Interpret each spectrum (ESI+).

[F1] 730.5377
184.0732 100 C5H15NO4P+
730.5375 19 C40H77NO8P+ (precursor)
Result: C40H77NO8P+; most likely C40H76NO8P as [M+H]+. No structure assigned. Confidence 0.91. Retention 425 s. CE 23.

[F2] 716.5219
575.5027 100 C37H67O4+
184.0732 18 C5H15NO4P+
576.5061 3
Result: Composition C39H75NO8P+; not identified further. Likely class: Glycerophospholipids. Confidence 1.00. Retention 423 s. CE 23.

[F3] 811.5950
184.0732 100 C5H15NO4P+
207.9981 53
811.5966 28 C45H84N2O8P+ (precursor)
185.0769 27
186.0776 18
605.5500 11 C39H73O4+
627.5326 9 C41H71O4+
671.5015 6 C38H72O7P+
725.5090 5
769.4772 5
Result: Composition C45H84N2O8P+; not identified further. Another ion of the same compound would help confirm this. Confidence 0.92. Retention 435 s. CE 23.

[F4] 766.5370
625.5179 100 C41H69O4+
339.2892 10 C21H39O3+
184.0732 10 C5H15NO4P+
626.5214 5
Result: Composition C43H77NO8P+; not identified further. Likely class: Glycerophospholipids. Confidence 1.00. Retention 433 s. CE 23.

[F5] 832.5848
184.0732 100 C5H15NO4P+
747.4907 42
185.0768 20
207.9980 8
186.0776 6
649.5161 5 C36H74O7P+
355.0699 4
748.4941 3
356.0700 2
766.4768 2
Result: Fragments are those of a phosphatidylcholine. Mass fits PC 40:7, C48H82NO8P, as [M+H]+. Retention 432 s. CE 23.

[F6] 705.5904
184.0731 100 C5H15NO4P+
705.5936 3 C39H82N2O6P+ (precursor)
185.0768 2
Result: Composition C39H82N2O6P+; not identified further. Likely class: Sphingolipids. Confidence 1.00. Retention 425 s. CE 23.

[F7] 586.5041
397.3311 100 C24H45O4+
425.3627 91 C26H49O4+
369.2995 27 C22H41O4+
89.0598 19
133.0858 11
569.4242 10
130.9442 6
160.1002 5
483.0950 5
282.1695 5 C15H24NO4+
Result: Tentative composition C34H68NO6+. Retention 429 s. CE 23.

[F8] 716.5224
184.0732 100 C5H15NO4P+
575.5028 78 C37H67O4+
576.5070 2
Result: Composition C39H75NO8P+; not identified further. Likely class: Glycerophospholipids. Confidence 0.99. Retention 436 s. CE 23.

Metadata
Sample origin: Homo sapiens
Instrument: Thermo Orbitrap Exploris 240
Preparation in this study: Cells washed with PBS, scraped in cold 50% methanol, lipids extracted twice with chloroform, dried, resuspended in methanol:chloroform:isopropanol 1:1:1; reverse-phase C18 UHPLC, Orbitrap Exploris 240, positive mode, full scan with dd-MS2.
Time: 72 hours post infection
Material: cultured fibroblast cells
Strain: HFF-hTERT fibroblasts
Treatment: mock infection
Sample: infection status: Uninfected
Study: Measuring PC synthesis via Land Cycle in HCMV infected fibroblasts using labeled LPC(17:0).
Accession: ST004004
